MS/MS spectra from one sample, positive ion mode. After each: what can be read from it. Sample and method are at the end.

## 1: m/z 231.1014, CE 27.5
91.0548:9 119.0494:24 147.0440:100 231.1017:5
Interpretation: Ion formula C14H15O3+; adduct and structure open.
Annotated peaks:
- m/z 91.0548 C7H7+ (C7H8O3 lost)
- m/z 119.0494 C8H7O+ (C6H8O2 lost)
- m/z 147.0440 C9H7O2+ (C5H8O lost)
- m/z 231.1017 C14H15O3+ precursor

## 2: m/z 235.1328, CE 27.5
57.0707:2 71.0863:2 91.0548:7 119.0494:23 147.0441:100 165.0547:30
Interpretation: C14H19O3+; most likely C14H18O3 as [M+H]+. No structure assigned.
Annotated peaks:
- m/z 91.0548 C7H7+ (C7H12O3 lost)
- m/z 119.0494 C8H7O+ (C6H12O2 lost)
- m/z 147.0441 C9H7O2+ (C5H12O lost)
- m/z 165.0547 C9H9O3+ (C5H10 lost)
Candidates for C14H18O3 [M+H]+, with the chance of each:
- [(2S)-2-methylbutyl] 3-(4-hydroxyphenyl)prop-2-enoate, CCC(C)COC(=O)C=Cc1ccc(O)cc1 (0.09)
- pentyl (E)-3-(4-hydroxyphenyl)prop-2-enoate, CCCCCOC(=O)C=Cc1ccc(O)cc1 (0.07)
- CC(C)CCOC(=O)C=Cc1ccc(O)cc1 (in silico) (0.04)
- none of these (0.80)

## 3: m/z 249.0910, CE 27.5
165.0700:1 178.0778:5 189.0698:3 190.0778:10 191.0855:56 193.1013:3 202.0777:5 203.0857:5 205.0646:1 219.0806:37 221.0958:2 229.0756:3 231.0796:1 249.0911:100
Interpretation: Ion formula C17H13O2+; adduct and structure open.
Annotated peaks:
- m/z 189.0698 C15H9+ (C2H4O2 lost)
- m/z 190.0778 C15H10+•
- m/z 191.0855 C15H11+ (C2H2O2 lost)
- m/z 193.1013 C15H13+ (C2O2 lost)
- m/z 203.0857 C16H11+ (CH2O2 lost)
- m/z 219.0806 C16H11O+ (CH2O lost)
- m/z 249.0911 C17H13O2+ precursor

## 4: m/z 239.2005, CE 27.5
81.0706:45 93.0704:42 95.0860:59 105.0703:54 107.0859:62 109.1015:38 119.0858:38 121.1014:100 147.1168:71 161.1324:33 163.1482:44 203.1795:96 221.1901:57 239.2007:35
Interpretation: C15H27O2+; most likely C15H26O2 as [M+H]+. No structure assigned. Class: Prenol lipids.
Annotated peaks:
- m/z 81.0706 C6H9+ (C9H18O2 lost)
- m/z 93.0704 C7H9+ (C8H18O2 lost)
- m/z 95.0860 C7H11+ (C8H16O2 lost)
- m/z 105.0703 C8H9+ (C7H18O2 lost)
- m/z 107.0859 C8H11+ (C7H16O2 lost)
- m/z 109.1015 C8H13+ (C7H14O2 lost)
- m/z 119.0858 C9H11+ (C6H16O2 lost)
- m/z 121.1014 C9H13+ (C6H14O2 lost)
- m/z 161.1324 C12H17+ (C3H10O2 lost)
- m/z 163.1482 C12H19+ (C3H8O2 lost)
- m/z 203.1795 C15H23+ (2 H2O lost)
- m/z 221.1901 C15H25O+ (H2O lost)
- m/z 239.2007 C15H27O2+ precursor

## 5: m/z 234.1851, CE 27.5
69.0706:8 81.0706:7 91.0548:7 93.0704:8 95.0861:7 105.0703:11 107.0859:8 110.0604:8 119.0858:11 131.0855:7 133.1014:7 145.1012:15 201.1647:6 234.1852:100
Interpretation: C15H24NO+; most likely C15H23NO as [M+H]+. No structure assigned.
Annotated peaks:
- m/z 69.0706 C5H9+ (C10H15NO lost)
- m/z 81.0706 C6H9+ (C9H15NO lost)
- m/z 91.0548 C7H7+ (C8H17NO lost)
- m/z 93.0704 C7H9+ (C8H15NO lost)
- m/z 95.0861 C7H11+ (C8H13NO lost)
- m/z 105.0703 C8H9+ (C7H15NO lost)
- m/z 107.0859 C8H11+ (C7H13NO lost)
- m/z 110.0604 C6H8NO+ (C9H16 lost)
- m/z 119.0858 C9H11+ (C6H13NO lost)
- m/z 131.0855 C10H11+ (C5H13NO lost)
- m/z 133.1014 C10H13+ (C5H11NO lost)
- m/z 145.1012 C11H13+ (C4H11NO lost)
- m/z 234.1852 C15H24NO+ precursor
Candidates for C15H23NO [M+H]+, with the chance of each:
- C=C1CCC2C(CC2(C)C)C(=C)CCC1=NO (0.24)
- CC1=CC2C(CC1=NO)C(C)=CCC2C(C)C (0.11)
- C=C(C)C1CC(=NO)C2=CCCC(C)C2(C)C1 (0.07)
- C=C1CCC23CC1C(C)(C)C2C(=NO)CC3C (0.04)
- none of these (0.54)

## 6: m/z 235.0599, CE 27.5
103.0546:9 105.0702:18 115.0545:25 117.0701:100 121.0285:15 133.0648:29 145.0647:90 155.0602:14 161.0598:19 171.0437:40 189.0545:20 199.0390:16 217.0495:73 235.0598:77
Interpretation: Level 3: related to the [M+H]+ ion of 4,8-dihydroxy-7-(hydroxymethyl)-6-methoxy-3,4-dihydro-2H-naphthalen-1-one, COc1cc2c(c(O)c1CO)C(=O)CCC2O, with -H4 (-4.0313 Da). That gives C12H10O5 ([M+H]+). The link is tentative.
Annotated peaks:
- m/z 103.0546 C8H7+ (C4H4O5 lost)
- m/z 105.0702 C8H9+ (C4H2O5 lost)
- m/z 115.0545 C9H7+ (C3H4O5 lost)
- m/z 117.0701 C9H9+ (C3H2O5 lost)
- m/z 133.0648 C9H9O+ (C3H2O4 lost)
- m/z 145.0647 C10H9O+ (C2H2O4 lost)
- m/z 161.0598 C10H9O2+ (C2H2O3 lost)
- m/z 171.0437 C11H7O2+ (CH2O2 + H2O lost)
- m/z 189.0545 C11H9O3+ (CH2O2 lost)
- m/z 199.0390 C12H7O3+ (2 H2O lost)
- m/z 217.0495 C12H9O4+ (H2O lost)
- m/z 235.0598 C12H11O5+ precursor

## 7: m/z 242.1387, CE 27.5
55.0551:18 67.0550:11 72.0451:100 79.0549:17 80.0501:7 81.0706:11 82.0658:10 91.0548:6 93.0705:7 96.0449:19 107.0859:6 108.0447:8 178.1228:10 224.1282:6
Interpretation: C12H20NO4+; most likely C12H19NO4 as [M+H]+. No structure assigned.
Annotated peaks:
- m/z 55.0551 C4H7+ (C8H13NO4 lost)
- m/z 67.0550 C5H7+ (C7H13NO4 lost)
- m/z 72.0451 C3H6NO+ (C9H14O3 lost)
- m/z 79.0549 C6H7+ (C6H13NO4 lost)
- m/z 80.0501 C5H6N+ (C7H14O4 lost)
- m/z 81.0706 C6H9+ (C6H11NO4 lost)
- m/z 82.0658 C5H8N+ (C7H12O4 lost)
- m/z 91.0548 C7H7+ (C5H13NO4 lost)
- m/z 93.0705 C7H9+ (C5H11NO4 lost)
- m/z 96.0449 C5H6NO+ (C7H14O3 lost)
- m/z 107.0859 C8H11+ (C4H9NO4 lost)
- m/z 108.0447 C6H6NO+ (C6H14O3 lost)
- m/z 178.1228 C11H16NO+ (CH2O2 + H2O lost)
- m/z 224.1282 C12H18NO3+ (H2O lost)
Candidates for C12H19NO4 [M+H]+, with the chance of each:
- O=C(O)CCCCCCCC(=O)NC1CC1=O (in silico) (0.12)
- O=C(O)CCCCCCCc1nc(CO)co1 (in silico) (0.03)
- none of these (0.85)

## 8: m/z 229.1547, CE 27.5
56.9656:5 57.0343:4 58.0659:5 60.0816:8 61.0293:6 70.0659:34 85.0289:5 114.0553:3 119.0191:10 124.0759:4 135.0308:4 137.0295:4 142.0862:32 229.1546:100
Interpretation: Ion formula C11H21N2O3+; adduct and structure open. Class: Carboxylic acids and derivatives.
Annotated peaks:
- m/z 57.0343 C3H5O+ (C8H16N2O2 lost)
- m/z 58.0659 C3H8N+ (C8H13NO3 lost)
- m/z 60.0816 C3H10N+ (C8H11NO3 lost)
- m/z 61.0293 C2H5O2+ (C9H16N2O lost)
- m/z 70.0659 C4H8N+ (C7H13NO3 lost)
- m/z 85.0289 C4H5O2+ (C7H16N2O lost)
- m/z 114.0553 C5H8NO2+ (C6H13NO lost)
- m/z 124.0759 C7H10NO+ (C4H11NO2 lost)
- m/z 142.0862 C7H12NO2+ (C4H9NO lost)
- m/z 229.1546 C11H21N2O3+ precursor
Candidates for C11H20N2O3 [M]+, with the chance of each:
- Tmap, CC(C(=O)N1CCCC1C(=O)[O-])[N+](C)(C)C (0.30)
- none of these (0.70)

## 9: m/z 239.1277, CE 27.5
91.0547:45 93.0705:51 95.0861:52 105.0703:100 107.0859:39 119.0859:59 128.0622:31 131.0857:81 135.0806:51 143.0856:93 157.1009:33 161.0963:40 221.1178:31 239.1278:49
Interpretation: C13H19O4+; most likely C13H18O4 as [M+H]+. No structure assigned.
Annotated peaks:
- m/z 91.0547 C7H7+ (C6H12O4 lost)
- m/z 93.0705 C7H9+ (C6H10O4 lost)
- m/z 95.0861 C7H11+ (C6H8O4 lost)
- m/z 105.0703 C8H9+ (C5H10O4 lost)
- m/z 107.0859 C8H11+ (C5H8O4 lost)
- m/z 119.0859 C9H11+ (C4H8O4 lost)
- m/z 128.0622 C10H8+•
- m/z 131.0857 C10H11+ (C3H8O4 lost)
- m/z 135.0806 C9H11O+ (C4H8O3 lost)
- m/z 143.0856 C11H11+ (C2H8O4 lost)
- m/z 157.1009 C12H13+ (CH6O4 lost)
- m/z 161.0963 C11H13O+ (C2H6O3 lost)
- m/z 221.1178 C13H17O3+ (H2O lost)
- m/z 239.1278 C13H19O4+ precursor

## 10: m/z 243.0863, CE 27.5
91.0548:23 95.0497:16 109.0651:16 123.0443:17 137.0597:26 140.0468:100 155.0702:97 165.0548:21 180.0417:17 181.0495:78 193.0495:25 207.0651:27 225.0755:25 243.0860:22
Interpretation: C11H15O6+; most likely C11H14O6 as [M+H]+. No structure assigned. Class: Organooxygen compounds.
Annotated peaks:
- m/z 91.0548 C7H7+ (C4H8O6 lost)
- m/z 95.0497 C6H7O+ (C5H8O5 lost)
- m/z 109.0651 C7H9O+ (C4H6O5 lost)
- m/z 123.0443 C7H7O2+ (C4H8O4 lost)
- m/z 137.0597 C8H9O2+ (C3H6O4 lost)
- m/z 140.0468 C7H8O3+•
- m/z 155.0702 C8H11O3+ (C3H4O3 lost)
- m/z 165.0548 C9H9O3+ (C2H6O3 lost)
- m/z 180.0417 C9H8O4+•
- m/z 181.0495 C9H9O4+ (C2H6O2 lost)
- m/z 193.0495 C10H9O4+ (CH6O2 lost)
- m/z 207.0651 C11H11O4+ (2 H2O lost)
- m/z 225.0755 C11H13O5+ (H2O lost)
- m/z 243.0860 C11H15O6+ precursor
Candidates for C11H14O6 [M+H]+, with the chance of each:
- 2,3-dihydroxy-1-(4-hydroxy-3,5-dimethoxyphenyl)propan-1-one, COc1cc(C(=O)C(O)CO)cc(OC)c1O (0.48)
- methyl 2-hydroxy-2-(4-hydroxy-3,5-dimethoxyphenyl)acetate, COC(=O)C(O)c1cc(OC)c(O)c(OC)c1 (0.04)
- none of these (0.48)

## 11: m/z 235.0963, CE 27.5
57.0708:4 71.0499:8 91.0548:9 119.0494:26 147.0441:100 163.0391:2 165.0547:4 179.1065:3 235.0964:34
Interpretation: Ion formula C13H15O4+; adduct and structure open. Class: Cinnamic acids and derivatives.
Annotated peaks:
- m/z 57.0708 C4H9+ (C9H6O4 lost)
- m/z 71.0499 C4H7O+ (C9H8O3 lost)
- m/z 91.0548 C7H7+ (C6H8O4 lost)
- m/z 119.0494 C8H7O+ (C5H8O3 lost)
- m/z 147.0441 C9H7O2+ (C4H8O2 lost)
- m/z 235.0964 C13H15O4+ precursor

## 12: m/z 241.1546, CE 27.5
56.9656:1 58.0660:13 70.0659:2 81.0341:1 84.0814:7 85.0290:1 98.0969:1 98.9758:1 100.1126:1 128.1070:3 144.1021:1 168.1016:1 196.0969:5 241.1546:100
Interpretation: Ion formula C12H21N2O3+; adduct and structure open. Class: Carboxylic acids and derivatives.
Annotated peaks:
- m/z 58.0660 C3H8N+ (C9H13NO3 lost)
- m/z 70.0659 C4H8N+ (C8H13NO3 lost)
- m/z 81.0341 C5H5O+ (C7H16N2O2 lost)
- m/z 84.0814 C5H10N+ (C7H11NO3 lost)
- m/z 98.0969 C6H12N+ (C6H9NO3 lost)
- m/z 128.1070 C7H14NO+ (C5H7NO2 lost)
- m/z 144.1021 C7H14NO2+ (C5H7NO lost)
- m/z 168.1016 C9H14NO2+ (C3H7NO lost)
- m/z 196.0969 C10H14NO3+ (C2H7N lost)
- m/z 241.1546 C12H21N2O3+ precursor
Candidates, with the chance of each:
- N,N-dimethyl-prolyl-proline, C[N+]1(C)CCCC1C(=O)N1CCCC1C(=O)O as [M]+ (0.30)
- CN(C)CCC=CC(=O)N1CCCC1C(=O)O as [M+H]+ (in silico) (0.03)
- none of these (0.67)

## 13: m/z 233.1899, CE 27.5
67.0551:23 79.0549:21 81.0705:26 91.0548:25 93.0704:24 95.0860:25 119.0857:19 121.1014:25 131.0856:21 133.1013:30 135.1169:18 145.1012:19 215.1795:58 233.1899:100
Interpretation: Ion formula C16H25O+; adduct and structure open.
Annotated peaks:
- m/z 67.0551 C5H7+ (C11H18O lost)
- m/z 79.0549 C6H7+ (C10H18O lost)
- m/z 81.0705 C6H9+ (C10H16O lost)
- m/z 91.0548 C7H7+ (C9H18O lost)
- m/z 93.0704 C7H9+ (C9H16O lost)
- m/z 95.0860 C7H11+ (C9H14O lost)
- m/z 119.0857 C9H11+ (C7H14O lost)
- m/z 121.1014 C9H13+ (C7H12O lost)
- m/z 131.0856 C10H11+ (C6H14O lost)
- m/z 133.1013 C10H13+ (C6H12O lost)
- m/z 135.1169 C10H15+ (C6H10O lost)
- m/z 145.1012 C11H13+ (C5H12O lost)
- m/z 215.1795 C16H23+ (H2O lost)
- m/z 233.1899 C16H25O+ precursor

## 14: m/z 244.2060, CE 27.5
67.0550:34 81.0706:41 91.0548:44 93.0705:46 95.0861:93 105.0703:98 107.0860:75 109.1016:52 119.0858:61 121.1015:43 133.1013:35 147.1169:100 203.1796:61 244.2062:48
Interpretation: Ion formula C17H26N+; adduct and structure open.
Annotated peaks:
- m/z 67.0550 C5H7+ (C12H19N lost)
- m/z 81.0706 C6H9+ (C11H17N lost)
- m/z 91.0548 C7H7+ (C10H19N lost)
- m/z 93.0705 C7H9+ (C10H17N lost)
- m/z 95.0861 C7H11+ (C10H15N lost)
- m/z 105.0703 C8H9+ (C9H17N lost)
- m/z 107.0860 C8H11+ (C9H15N lost)
- m/z 109.1016 C8H13+ (C9H13N lost)
- m/z 119.0858 C9H11+ (C8H15N lost)
- m/z 121.1015 C9H13+ (C8H13N lost)
- m/z 133.1013 C10H13+ (C7H13N lost)
- m/z 147.1169 C11H15+ (C6H11N lost)
- m/z 203.1796 C15H23+ (C2H3N lost)
- m/z 244.2062 C17H26N+ precursor

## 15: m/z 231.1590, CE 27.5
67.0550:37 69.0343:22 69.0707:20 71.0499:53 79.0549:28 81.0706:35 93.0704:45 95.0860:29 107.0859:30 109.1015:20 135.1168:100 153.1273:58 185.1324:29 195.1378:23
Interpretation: C12H23O4+; most likely C12H22O4 as [M+H]+. No structure assigned.
Annotated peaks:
- m/z 67.0550 C5H7+ (C7H16O4 lost)
- m/z 69.0343 C4H5O+ (C8H18O3 lost)
- m/z 69.0707 C5H9+ (C7H14O4 lost)
- m/z 71.0499 C4H7O+ (C8H16O3 lost)
- m/z 79.0549 C6H7+ (C6H16O4 lost)
- m/z 81.0706 C6H9+ (C6H14O4 lost)
- m/z 93.0704 C7H9+ (C5H14O4 lost)
- m/z 95.0860 C7H11+ (C5H12O4 lost)
- m/z 107.0859 C8H11+ (C4H12O4 lost)
- m/z 109.1015 C8H13+ (C4H10O4 lost)
- m/z 135.1168 C10H15+ (C2H8O4 lost)
- m/z 153.1273 C10H17O+ (C2H6O3 lost)
- m/z 195.1378 C12H19O2+ (2 H2O lost)

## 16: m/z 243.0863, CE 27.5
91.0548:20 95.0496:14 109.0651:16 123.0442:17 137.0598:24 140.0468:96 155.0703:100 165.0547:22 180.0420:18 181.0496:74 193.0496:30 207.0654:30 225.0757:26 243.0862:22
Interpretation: C11H15O6+; most likely C11H14O6 as [M+H]+. No structure assigned. Class: Organooxygen compounds.
Annotated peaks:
- m/z 91.0548 C7H7+ (C4H8O6 lost)
- m/z 95.0496 C6H7O+ (C5H8O5 lost)
- m/z 109.0651 C7H9O+ (C4H6O5 lost)
- m/z 123.0442 C7H7O2+ (C4H8O4 lost)
- m/z 137.0598 C8H9O2+ (C3H6O4 lost)
- m/z 140.0468 C7H8O3+•
- m/z 155.0703 C8H11O3+ (C3H4O3 lost)
- m/z 165.0547 C9H9O3+ (C2H6O3 lost)
- m/z 180.0420 C9H8O4+•
- m/z 181.0496 C9H9O4+ (C2H6O2 lost)
- m/z 193.0496 C10H9O4+ (CH6O2 lost)
- m/z 207.0654 C11H11O4+ (2 H2O lost)
- m/z 225.0757 C11H13O5+ (H2O lost)
- m/z 243.0862 C11H15O6+ precursor
Candidates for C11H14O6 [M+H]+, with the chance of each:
- 2,3-dihydroxy-1-(4-hydroxy-3,5-dimethoxyphenyl)propan-1-one, COc1cc(C(=O)C(O)CO)cc(OC)c1O (0.48)
- methyl 2-hydroxy-2-(4-hydroxy-3,5-dimethoxyphenyl)acetate, COC(=O)C(O)c1cc(OC)c(O)c(OC)c1 (0.04)
- none of these (0.48)

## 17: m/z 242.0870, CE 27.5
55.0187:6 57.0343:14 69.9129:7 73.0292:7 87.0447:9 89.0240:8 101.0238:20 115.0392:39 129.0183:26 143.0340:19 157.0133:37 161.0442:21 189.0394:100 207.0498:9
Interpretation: C7H16NO8+; most likely C7H12O8 as [M+NH4]+. No structure assigned.
Annotated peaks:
- m/z 55.0187 C3H3O+ (C4H13NO7 lost)
- m/z 57.0343 C3H5O+ (C4H11NO7 lost)
- m/z 73.0292 C3H5O2+ (C4H11NO6 lost)
- m/z 87.0447 C4H7O2+ (C3H9NO6 lost)
- m/z 89.0240 C3H5O3+ (C4H11NO5 lost)
- m/z 101.0238 C4H5O3+ (C3H11NO5 lost)
- m/z 115.0392 C5H7O3+ (C2H9NO5 lost)
- m/z 129.0183 C5H5O4+ (C2H11NO4 lost)
- m/z 143.0340 C6H7O4+ (CH9NO4 lost)
- m/z 157.0133 C6H5O5+ (CH11NO3 lost)
- m/z 161.0442 C6H9O5+ (CH7NO3 lost)
- m/z 189.0394 C7H9O6+ (2 H2O + NH3 lost)
- m/z 207.0498 C7H11O7+ (H2O + NH3 lost)
Candidates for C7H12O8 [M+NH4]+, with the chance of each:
- 2,3,5-trihydroxy-4-methoxyhexanedioic acid, COC(C(O)C(=O)O)C(O)C(O)C(=O)O (0.07)
- 3,4,5,6-tetrahydroxy-4-methoxyoxane-2-carboxylic acid, COC1(O)C(O)C(O)OC(C(=O)O)C1O (0.04)
- 3,4,5,6-tetrahydroxy-3-methoxyoxane-2-carboxylic acid, COC1(O)C(C(=O)O)OC(O)C(O)C1O (0.04)
- 2,3,4-trihydroxy-5-methoxyhexanedioic acid, COC(C(=O)O)C(O)C(O)C(O)C(=O)O (in silico) (0.03)
- none of these (0.82)

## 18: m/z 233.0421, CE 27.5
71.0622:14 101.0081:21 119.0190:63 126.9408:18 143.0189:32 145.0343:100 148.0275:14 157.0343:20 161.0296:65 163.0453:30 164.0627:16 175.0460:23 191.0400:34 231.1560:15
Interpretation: Unassigned.

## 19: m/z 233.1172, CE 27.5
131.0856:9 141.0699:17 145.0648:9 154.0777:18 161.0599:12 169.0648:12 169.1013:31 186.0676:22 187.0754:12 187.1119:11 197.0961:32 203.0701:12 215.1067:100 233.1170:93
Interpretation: Ion formula C14H17O3+; adduct and structure open.
Annotated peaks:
- m/z 131.0856 C10H11+ (C4H6O3 lost)
- m/z 141.0699 C11H9+ (C3H8O3 lost)
- m/z 145.0648 C10H9O+ (C4H8O2 lost)
- m/z 154.0777 C12H10+•
- m/z 161.0599 C10H9O2+ (C4H8O lost)
- m/z 169.0648 C12H9O+ (C2H8O2 lost)
- m/z 169.1013 C13H13+ (CH2O2 + H2O lost)
- m/z 186.0676 C12H10O2+•
- m/z 187.0754 C12H11O2+ (C2H6O lost)
- m/z 187.1119 C13H15O+ (CH2O2 lost)
- m/z 197.0961 C14H13O+ (2 H2O lost)
- m/z 203.0701 C12H11O3+ (C2H6 lost)
- m/z 215.1067 C14H15O2+ (H2O lost)
- m/z 233.1170 C14H17O3+ precursor

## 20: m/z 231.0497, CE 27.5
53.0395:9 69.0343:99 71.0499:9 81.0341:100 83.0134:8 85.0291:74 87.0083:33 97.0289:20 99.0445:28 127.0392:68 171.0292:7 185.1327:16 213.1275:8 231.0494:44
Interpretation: Ion formula C9H11O7+; adduct and structure open.
Annotated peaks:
- m/z 53.0395 C4H5+ (C5H6O7 lost)
- m/z 69.0343 C4H5O+ (C5H6O6 lost)
- m/z 71.0499 C4H7O+ (C5H4O6 lost)
- m/z 81.0341 C5H5O+ (C4H6O6 lost)
- m/z 83.0134 C4H3O2+ (C5H8O5 lost)
- m/z 85.0291 C4H5O2+ (C5H6O5 lost)
- m/z 87.0083 C3H3O3+ (C6H8O4 lost)
- m/z 97.0289 C5H5O2+ (C4H6O5 lost)
- m/z 99.0445 C5H7O2+ (C4H4O5 lost)
- m/z 127.0392 C6H7O3+ (C3H4O4 lost)
- m/z 171.0292 C7H7O5+ (C2H4O2 lost)
- m/z 231.0494 C9H11O7+ precursor
Candidates, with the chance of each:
- O=C(O)CC(=O)OCC1OC(O)C(O)C(O)C1O as [M+H-2H2O]+ (0.44)
- O=C1CC(=O)OC2C(O)C(O)OC(CO1)C2O as [M+H-H2O]+ (0.05)
- none of these (0.51)

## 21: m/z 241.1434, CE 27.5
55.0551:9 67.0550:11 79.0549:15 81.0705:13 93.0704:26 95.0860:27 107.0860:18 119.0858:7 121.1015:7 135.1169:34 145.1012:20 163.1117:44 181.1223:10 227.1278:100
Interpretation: C13H21O4+; most likely C13H20O4 as [M+H]+. No structure assigned.
Annotated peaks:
- m/z 55.0551 C4H7+ (C9H14O4 lost)
- m/z 67.0550 C5H7+ (C8H14O4 lost)
- m/z 79.0549 C6H7+ (C7H14O4 lost)
- m/z 81.0705 C6H9+ (C7H12O4 lost)
- m/z 93.0704 C7H9+ (C6H12O4 lost)
- m/z 95.0860 C7H11+ (C6H10O4 lost)
- m/z 107.0860 C8H11+ (C5H10O4 lost)
- m/z 119.0858 C9H11+ (C4H10O4 lost)
- m/z 121.1015 C9H13+ (C4H8O4 lost)
- m/z 135.1169 C10H15+ (C3H6O4 lost)
- m/z 145.1012 C11H13+ (C2H8O4 lost)
- m/z 163.1117 C11H15O+ (C2H6O3 lost)
- m/z 181.1223 C11H17O2+ (C2H4O2 lost)
- m/z 227.1278 C12H19O4+ (CH2 lost)

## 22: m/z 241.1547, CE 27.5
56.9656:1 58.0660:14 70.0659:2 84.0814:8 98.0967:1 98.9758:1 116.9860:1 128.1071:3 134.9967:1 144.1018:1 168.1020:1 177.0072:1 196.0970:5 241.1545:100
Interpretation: Ion formula C12H21N2O3+; adduct and structure open.
Annotated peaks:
- m/z 58.0660 C3H8N+ (C9H13NO3 lost)
- m/z 70.0659 C4H8N+ (C8H13NO3 lost)
- m/z 84.0814 C5H10N+ (C7H11NO3 lost)
- m/z 98.0967 C6H12N+ (C6H9NO3 lost)
- m/z 128.1071 C7H14NO+ (C5H7NO2 lost)
- m/z 144.1018 C7H14NO2+ (C5H7NO lost)
- m/z 168.1020 C9H14NO2+ (C3H7NO lost)
- m/z 196.0970 C10H14NO3+ (C2H7N lost)
- m/z 241.1545 C12H21N2O3+ precursor
Candidates, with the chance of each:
- N,N-dimethyl-prolyl-proline, C[N+]1(C)CCCC1C(=O)N1CCCC1C(=O)O as [M]+ (0.30)
- CN(C)CCC=CC(=O)N1CCCC1C(=O)O as [M+H]+ (in silico) (0.03)
- none of these (0.67)

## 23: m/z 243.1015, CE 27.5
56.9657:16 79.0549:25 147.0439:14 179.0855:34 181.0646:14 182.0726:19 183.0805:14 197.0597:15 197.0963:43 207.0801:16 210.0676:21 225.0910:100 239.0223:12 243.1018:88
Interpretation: Ion formula C15H15O3+; adduct and structure open.
Annotated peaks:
- m/z 79.0549 C6H7+ (C9H8O3 lost)
- m/z 147.0439 C9H7O2+ (C6H8O lost)
- m/z 179.0855 C14H11+ (CH2O2 + H2O lost)
- m/z 181.0646 C13H9O+ (C2H6O2 lost)
- m/z 182.0726 C13H10O+•
- m/z 183.0805 C13H11O+ (C2H4O2 lost)
- m/z 197.0597 C13H9O2+ (C2H6O lost)
- m/z 197.0963 C14H13O+ (CH2O2 lost)
- m/z 207.0801 C15H11O+ (2 H2O lost)
- m/z 210.0676 C14H10O2+•
- m/z 225.0910 C15H13O2+ (H2O lost)
- m/z 243.1018 C15H15O3+ precursor

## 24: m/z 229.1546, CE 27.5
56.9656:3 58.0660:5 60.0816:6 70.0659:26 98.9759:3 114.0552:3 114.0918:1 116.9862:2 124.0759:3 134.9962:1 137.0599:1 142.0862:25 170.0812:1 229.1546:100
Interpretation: Ion formula C11H21N2O3+; adduct and structure open. Class: Carboxylic acids and derivatives.
Annotated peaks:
- m/z 58.0660 C3H8N+ (C8H13NO3 lost)
- m/z 60.0816 C3H10N+ (C8H11NO3 lost)
- m/z 70.0659 C4H8N+ (C7H13NO3 lost)
- m/z 114.0552 C5H8NO2+ (C6H13NO lost)
- m/z 114.0918 C6H12NO+ (C5H9NO2 lost)
- m/z 124.0759 C7H10NO+ (C4H11NO2 lost)
- m/z 137.0599 C8H9O2+ (C3H12N2O lost)
- m/z 142.0862 C7H12NO2+ (C4H9NO lost)
- m/z 170.0812 C8H12NO3+ (C3H9N lost)
- m/z 229.1546 C11H21N2O3+ precursor
Candidates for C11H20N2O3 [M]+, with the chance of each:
- Tmap, CC(C(=O)N1CCCC1C(=O)[O-])[N+](C)(C)C (0.30)
- none of these (0.70)

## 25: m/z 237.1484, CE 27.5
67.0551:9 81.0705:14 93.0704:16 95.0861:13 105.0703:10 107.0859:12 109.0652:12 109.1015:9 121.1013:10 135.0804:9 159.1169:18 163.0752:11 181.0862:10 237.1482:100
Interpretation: Ion formula C14H21O3+; adduct and structure open.
Annotated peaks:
- m/z 67.0551 C5H7+ (C9H14O3 lost)
- m/z 81.0705 C6H9+ (C8H12O3 lost)
- m/z 93.0704 C7H9+ (C7H12O3 lost)
- m/z 95.0861 C7H11+ (C7H10O3 lost)
- m/z 105.0703 C8H9+ (C6H12O3 lost)
- m/z 107.0859 C8H11+ (C6H10O3 lost)
- m/z 109.0652 C7H9O+ (C7H12O2 lost)
- m/z 109.1015 C8H13+ (C6H8O3 lost)
- m/z 121.1013 C9H13+ (C5H8O3 lost)
- m/z 135.0804 C9H11O+ (C5H10O2 lost)
- m/z 159.1169 C12H15+ (C2H6O3 lost)
- m/z 163.0752 C10H11O2+ (C4H10O lost)
- m/z 181.0862 C10H13O3+ (C4H8 lost)
- m/z 237.1482 C14H21O3+ precursor

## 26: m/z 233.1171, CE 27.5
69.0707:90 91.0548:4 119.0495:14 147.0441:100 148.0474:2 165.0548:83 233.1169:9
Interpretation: Ion formula C14H17O3+; adduct and structure open. Class: Cinnamic acids and derivatives.
Annotated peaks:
- m/z 69.0707 C5H9+ (C9H8O3 lost)
- m/z 91.0548 C7H7+ (C7H10O3 lost)
- m/z 119.0495 C8H7O+ (C6H10O2 lost)
- m/z 147.0441 C9H7O2+ (C5H10O lost)
- m/z 165.0548 C9H9O3+ (C5H8 lost)
- m/z 233.1169 C14H17O3+ precursor
Candidates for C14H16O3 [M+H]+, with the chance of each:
- 3-[4-(3-methylbut-2-enoxy)phenyl]prop-2-enoic acid, CC(C)=CCOc1ccc(C=CC(=O)O)cc1 (0.16)
- 3-methylbut-3-enyl (E)-3-(4-hydroxyphenyl)prop-2-enoate, C=C(C)CCOC(=O)C=Cc1ccc(O)cc1 (in silico) (0.10)
- pent-3-enyl 3-(4-hydroxyphenyl)prop-2-enoate, CC=CCCOC(=O)C=Cc1ccc(O)cc1 (0.04)
- none of these (0.70)

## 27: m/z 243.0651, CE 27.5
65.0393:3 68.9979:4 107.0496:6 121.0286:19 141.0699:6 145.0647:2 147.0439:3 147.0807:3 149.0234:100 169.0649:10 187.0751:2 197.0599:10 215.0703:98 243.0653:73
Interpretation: C14H11O4+; most likely C14H10O4 as [M+H]+. No structure assigned.
Annotated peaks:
- m/z 68.9979 C3HO2+ (C11H10O2 lost)
- m/z 107.0496 C7H7O+ (C7H4O3 lost)
- m/z 121.0286 C7H5O2+ (C7H6O2 lost)
- m/z 141.0699 C11H9+ (C3H2O4 lost)
- m/z 149.0234 C8H5O3+ (C6H6O lost)
- m/z 169.0649 C12H9O+ (C2H2O3 lost)
- m/z 197.0599 C13H9O2+ (CH2O2 lost)
- m/z 215.0703 C13H11O3+ (CO lost)
- m/z 243.0653 C14H11O4+ precursor
Candidates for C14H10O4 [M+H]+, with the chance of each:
- 6-hydroxy-3-(4-hydroxyphenyl)-3H-1-benzofuran-2-one, O=C1Oc2cc(O)ccc2C1c1ccc(O)cc1 (0.22)
- none of these (0.78)

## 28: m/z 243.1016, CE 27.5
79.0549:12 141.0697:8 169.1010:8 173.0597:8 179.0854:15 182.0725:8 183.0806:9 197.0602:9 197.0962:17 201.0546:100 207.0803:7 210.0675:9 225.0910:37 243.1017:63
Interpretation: Ion formula C15H15O3+; adduct and structure open.
Annotated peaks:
- m/z 79.0549 C6H7+ (C9H8O3 lost)
- m/z 141.0697 C11H9+ (C4H6O3 lost)
- m/z 169.1010 C13H13+ (C2H2O3 lost)
- m/z 173.0597 C11H9O2+ (C4H6O lost)
- m/z 179.0854 C14H11+ (CH2O2 + H2O lost)
- m/z 183.0806 C13H11O+ (C2H4O2 lost)
- m/z 197.0602 C13H9O2+ (C2H6O lost)
- m/z 197.0962 C14H13O+ (CH2O2 lost)
- m/z 201.0546 C12H9O3+ (C3H6 lost)
- m/z 207.0803 C15H11O+ (2 H2O lost)
- m/z 225.0910 C15H13O2+ (H2O lost)
- m/z 243.1017 C15H15O3+ precursor

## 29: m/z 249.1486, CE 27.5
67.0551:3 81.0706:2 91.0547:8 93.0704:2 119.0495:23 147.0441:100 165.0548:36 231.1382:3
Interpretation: Ion formula C15H21O3+; adduct and structure open. Class: Cinnamic acids and derivatives.
Annotated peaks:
- m/z 91.0547 C7H7+ (C8H14O3 lost)
- m/z 119.0495 C8H7O+ (C7H14O2 lost)
- m/z 147.0441 C9H7O2+ (C6H14O lost)
- m/z 165.0548 C9H9O3+ (C6H12 lost)

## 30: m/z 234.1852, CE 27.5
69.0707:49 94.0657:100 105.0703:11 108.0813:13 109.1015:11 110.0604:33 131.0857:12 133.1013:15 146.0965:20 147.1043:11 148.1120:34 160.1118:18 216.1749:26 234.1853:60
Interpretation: C15H24NO+; most likely C15H23NO as [M+H]+. No structure assigned.
Annotated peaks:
- m/z 69.0707 C5H9+ (C10H15NO lost)
- m/z 94.0657 C6H8N+ (C9H16O lost)
- m/z 105.0703 C8H9+ (C7H15NO lost)
- m/z 108.0813 C7H10N+ (C8H14O lost)
- m/z 109.1015 C8H13+ (C7H11NO lost)
- m/z 110.0604 C6H8NO+ (C9H16 lost)
- m/z 131.0857 C10H11+ (C5H13NO lost)
- m/z 133.1013 C10H13+ (C5H11NO lost)
- m/z 146.0965 C10H12N+ (C5H12O lost)
- m/z 147.1043 C10H13N+•
- m/z 148.1120 C10H14N+ (C5H10O lost)
- m/z 160.1118 C11H14N+ (C4H10O lost)
- m/z 216.1749 C15H22N+ (H2O lost)
- m/z 234.1853 C15H24NO+ precursor
Candidates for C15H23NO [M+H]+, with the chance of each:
- C=C1CCC2C(CC2(C)C)C(=C)CCC1=NO (0.18)
- CC1=CC2C(CC1=NO)C(C)=CCC2C(C)C (0.18)
- C=C(C)C1CC(=NO)C2=CCCC(C)C2(C)C1 (0.06)
- none of these (0.58)

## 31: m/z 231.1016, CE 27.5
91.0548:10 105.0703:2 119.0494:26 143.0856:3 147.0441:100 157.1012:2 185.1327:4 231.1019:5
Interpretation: Ion formula C14H15O3+; adduct and structure open. Class: Cinnamic acids and derivatives.
Annotated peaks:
- m/z 91.0548 C7H7+ (C7H8O3 lost)
- m/z 119.0494 C8H7O+ (C6H8O2 lost)
- m/z 147.0441 C9H7O2+ (C5H8O lost)
- m/z 231.1019 C14H15O3+ precursor

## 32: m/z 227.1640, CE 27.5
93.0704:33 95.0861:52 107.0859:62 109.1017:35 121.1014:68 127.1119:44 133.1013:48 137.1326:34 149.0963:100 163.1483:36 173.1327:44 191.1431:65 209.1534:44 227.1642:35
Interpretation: C13H23O3+; most likely C13H22O3 as [M+H]+. No structure assigned.
Annotated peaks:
- m/z 93.0704 C7H9+ (C6H14O3 lost)
- m/z 95.0861 C7H11+ (C6H12O3 lost)
- m/z 107.0859 C8H11+ (C5H12O3 lost)
- m/z 109.1017 C8H13+ (C5H10O3 lost)
- m/z 121.1014 C9H13+ (C4H10O3 lost)
- m/z 127.1119 C8H15O+ (C5H8O2 lost)
- m/z 133.1013 C10H13+ (C3H10O3 lost)
- m/z 137.1326 C10H17+ (C3H6O3 lost)
- m/z 149.0963 C10H13O+ (C3H10O2 lost)
- m/z 163.1483 C12H19+ (CH2O2 + H2O lost)
- m/z 173.1327 C13H17+ (3 H2O lost)
- m/z 191.1431 C13H19O+ (2 H2O lost)
- m/z 209.1534 C13H21O2+ (H2O lost)
- m/z 227.1642 C13H23O3+ precursor

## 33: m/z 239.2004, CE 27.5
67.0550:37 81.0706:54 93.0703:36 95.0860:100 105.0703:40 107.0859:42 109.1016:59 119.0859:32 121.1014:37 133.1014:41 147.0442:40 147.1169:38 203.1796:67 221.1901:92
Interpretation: C15H27O2+; most likely C15H26O2 as [M+H]+. No structure assigned. Class: Prenol lipids.
Annotated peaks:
- m/z 67.0550 C5H7+ (C10H20O2 lost)
- m/z 81.0706 C6H9+ (C9H18O2 lost)
- m/z 93.0703 C7H9+ (C8H18O2 lost)
- m/z 95.0860 C7H11+ (C8H16O2 lost)
- m/z 105.0703 C8H9+ (C7H18O2 lost)
- m/z 107.0859 C8H11+ (C7H16O2 lost)
- m/z 109.1016 C8H13+ (C7H14O2 lost)
- m/z 119.0859 C9H11+ (C6H16O2 lost)
- m/z 121.1014 C9H13+ (C6H14O2 lost)
- m/z 203.1796 C15H23+ (2 H2O lost)
- m/z 221.1901 C15H25O+ (H2O lost)

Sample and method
Study organism: Michelia maudiae
Acquired on: Q Exactive
Title: Reference metabolome of Michelia maudiae, several tissues, redundant spectra removed
